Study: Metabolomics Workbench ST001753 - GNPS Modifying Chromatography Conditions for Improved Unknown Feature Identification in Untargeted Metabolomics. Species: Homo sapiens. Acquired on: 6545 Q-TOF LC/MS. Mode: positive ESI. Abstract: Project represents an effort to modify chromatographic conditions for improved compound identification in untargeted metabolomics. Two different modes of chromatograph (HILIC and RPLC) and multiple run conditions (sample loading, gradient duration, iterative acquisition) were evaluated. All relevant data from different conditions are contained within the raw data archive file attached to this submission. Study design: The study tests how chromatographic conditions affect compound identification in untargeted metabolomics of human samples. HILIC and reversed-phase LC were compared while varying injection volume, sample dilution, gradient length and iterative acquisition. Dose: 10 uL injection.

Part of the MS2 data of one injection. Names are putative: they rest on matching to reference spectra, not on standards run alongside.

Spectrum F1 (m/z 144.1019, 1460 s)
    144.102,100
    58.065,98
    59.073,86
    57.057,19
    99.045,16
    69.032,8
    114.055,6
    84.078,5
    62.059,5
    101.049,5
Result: Composition C7H14NO2+; not identified further.
Peak formulas, by exact mass: m/z 144.102 C7H14NO2+ precursor; m/z 114.055 C5H8NO2+ (C2H6 lost); m/z 62.059 C2H8NO+ (C5H6O lost); m/z 58.065 C3H8N+ (C4H6O2 lost)
Candidates for C7H14NO2 [M]+, with the chance of each: trimethyl-(2-oxooxolan-3-yl)azanium, C[N+](C)(C)C1CCOC1=O 0.15; 4-(trimethylammonio)but-2-enoate, C[N+](C)(C)CC=CC(=O)O 0.07; something else 0.78

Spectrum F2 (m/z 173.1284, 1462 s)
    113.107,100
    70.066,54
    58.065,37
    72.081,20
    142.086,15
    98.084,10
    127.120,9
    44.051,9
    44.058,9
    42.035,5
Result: Likely formula C8H16N2O2 ([M+H]+, ion C8H17N2O2+).
Peak formulas, by exact mass: m/z 142.086 C7H12NO2+ (CH5N lost); m/z 113.107 C6H13N2+ (C2H4O2 lost); m/z 72.081 C4H10N+; m/z 70.066 C4H8N+; m/z 58.065 C3H8N+
Candidates for C8H16N2O2 [M+H]+, with the chance of each: 2-(1,4-dimethylpiperazin-2-yl)acetic acid, CN1CCN(C)C(CC(=O)O)C1 0.41; something else 0.59

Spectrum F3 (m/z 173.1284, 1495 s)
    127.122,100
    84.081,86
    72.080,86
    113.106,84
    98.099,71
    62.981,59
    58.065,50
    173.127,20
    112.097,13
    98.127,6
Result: Likely formula C8H16N2O2 ([M+H]+, ion C8H17N2O2+).
Peak formulas, by exact mass: m/z 173.127 C8H17N2O2+ precursor; m/z 127.122 C7H15N2+ (CH2O2 lost); m/z 84.081 C5H10N+ (C3H7NO2 lost); m/z 72.080 C4H10N+; m/z 58.065 C3H8N+
Candidates for C8H16N2O2 [M+H]+, with the chance of each: 5-propan-2-ylpiperazine-2-carboxylic acid, CC(C)C1CNC(C(=O)O)CN1 0.13; something else 0.87

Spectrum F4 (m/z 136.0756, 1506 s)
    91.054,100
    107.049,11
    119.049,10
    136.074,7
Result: Composition C8H10NO+; not identified further.
Peak formulas, by exact mass: m/z 119.049 C8H7O+ (NH3 lost); m/z 107.049 C7H7O+ (CH3N lost); m/z 91.054 C7H7+ (CH3NO lost)

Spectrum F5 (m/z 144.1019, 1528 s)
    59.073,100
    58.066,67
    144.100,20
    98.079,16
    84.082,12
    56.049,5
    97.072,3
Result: Composition C7H14NO2+; not identified further.
Peak formulas, by exact mass: m/z 144.100 C7H14NO2+ precursor; m/z 58.066 C3H8N+ (C4H6O2 lost); m/z 56.049 C3H6N+ (C4H8O2 lost)
Candidates for C7H14NO2 [M]+, with the chance of each: trimethyl-(2-oxooxolan-3-yl)azanium, C[N+](C)(C)C1CCOC1=O 0.15; 4-(trimethylammonio)but-2-enoate, C[N+](C)(C)CC=CC(=O)O 0.07; something else 0.78

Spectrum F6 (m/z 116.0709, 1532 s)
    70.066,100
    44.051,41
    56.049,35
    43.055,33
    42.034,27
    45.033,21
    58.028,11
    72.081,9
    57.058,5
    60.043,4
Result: Composition C5H10NO2+; not identified further.
Peak formulas, by exact mass: m/z 72.081 C4H10N+ (CO2 lost); m/z 70.066 C4H8N+ (CH2O2 lost); m/z 58.028 C2H4NO+ (C3H6O lost); m/z 56.049 C3H6N+ (C2H4O2 lost); m/z 45.033 C2H5O+ (C3H5NO lost); m/z 43.055 C3H7+ (C2H3NO2 lost); m/z 42.034 C2H4N+ (C3H6O2 lost)

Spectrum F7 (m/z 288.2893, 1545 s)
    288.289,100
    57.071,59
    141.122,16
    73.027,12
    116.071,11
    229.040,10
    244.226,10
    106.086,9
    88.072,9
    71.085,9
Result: Composition C17H38NO2+; not identified further. Likely class: Fatty Acyls.
Peak formulas, by exact mass: m/z 288.289 C17H38NO2+ precursor; m/z 244.226 C14H30NO2+ (C3H8 lost); m/z 106.086 C4H12NO2+; m/z 71.085 C5H11+; m/z 57.071 C4H9+
Candidates for C17H34O2 [M+NH4]+, with the chance of each: Methyl hexadecanoate, CCCCCCCCCCCCCCCC(=O)OC 0.30; FA 17:0, CCCCCCCCCCCCCCCCC(=O)O 0.19; something else 0.51

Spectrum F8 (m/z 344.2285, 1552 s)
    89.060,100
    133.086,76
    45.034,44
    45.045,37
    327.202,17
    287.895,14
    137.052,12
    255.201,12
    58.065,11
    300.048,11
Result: [M+NH4]+ of C14H30O8: heptaethylene glycol, OCCOCCOCCOCCOCCOCCOCCO. Likely class: Organooxygen compounds.
Peak formulas, by exact mass: m/z 327.202 C14H31O8+ (NH3 lost); m/z 133.086 C6H13O3+ (piece *CCOCCOCCO); m/z 89.060 C4H9O2+ (piece *CCOCCO); m/z 45.034 C2H5O+
Candidates for C14H30O8 [M+NH4]+, with the chance of each: heptaethylene glycol, OCCOCCOCCOCCOCCOCCOCCO 0.94; something else 0.06

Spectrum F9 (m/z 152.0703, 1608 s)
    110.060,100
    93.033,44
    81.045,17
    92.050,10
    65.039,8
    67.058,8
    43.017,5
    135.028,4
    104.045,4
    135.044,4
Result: Neutral formula C8H9NO2 ([M+H]+); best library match Acetaminophen, SMILES CC(=O)Nc1ccc(O)cc1. Could also be 2-Acetamidophenol (CC(=O)Nc1ccccc1O). (Phenols).
Peak formulas, by exact mass: m/z 110.060 C6H8NO+ (C2H2O lost); m/z 93.033 C6H5O+ (C2H5NO lost); m/z 92.050 C6H6N+ (C2H4O2 lost); m/z 65.039 C5H5+ (C3H5NO2 lost); m/z 43.017 C2H3O+

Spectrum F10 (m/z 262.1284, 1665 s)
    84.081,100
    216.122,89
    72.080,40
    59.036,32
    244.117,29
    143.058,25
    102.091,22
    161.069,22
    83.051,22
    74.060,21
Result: Tentative composition C11H20NO6+.
Peak formulas, by exact mass: m/z 244.117 C11H18NO5+ (H2O lost); m/z 216.122 C10H18NO4+ (CH2O2 lost); m/z 102.091 C5H12NO+; m/z 84.081 C5H10N+; m/z 74.060 C3H8NO+; m/z 72.080 C4H10N+

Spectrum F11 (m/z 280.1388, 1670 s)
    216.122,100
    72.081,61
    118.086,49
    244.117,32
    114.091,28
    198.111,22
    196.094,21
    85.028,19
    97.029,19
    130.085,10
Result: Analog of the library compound (CC(C)(C)C(N)C(=O)OCC(=O)C(O)C(O)C(O)CO); mass difference -14.0157, -CH2. Likely C11H21NO7, observed as [M+H]+. The scaffold is a hypothesis.
Peak formulas, by exact mass: m/z 244.117 C11H18NO5+ (2 H2O lost); m/z 216.122 C10H18NO4+ (CH2O2 + H2O lost); m/z 198.111 C10H16NO3+ (CH6O4 lost); m/z 118.086 C5H12NO2+; m/z 114.091 C6H12NO+; m/z 97.029 C5H5O2+; m/z 85.028 C4H5O2+; m/z 72.081 C4H10N+

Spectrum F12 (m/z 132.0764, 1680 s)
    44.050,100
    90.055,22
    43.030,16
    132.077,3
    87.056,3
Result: C4H9N3O2, seen as [M+H]+. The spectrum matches Creatine, CN(CC(=O)O)C(=N)N (MSI level 2). No standard was run, so an isomer is possible.
Peak formulas, by exact mass: m/z 132.077 C4H10N3O2+ precursor; m/z 90.055 C3H8NO2+ (CH2N2 lost); m/z 87.056 C3H7N2O+ (CH3NO lost); m/z 44.050 C2H6N+ (C2H4N2O2 lost)
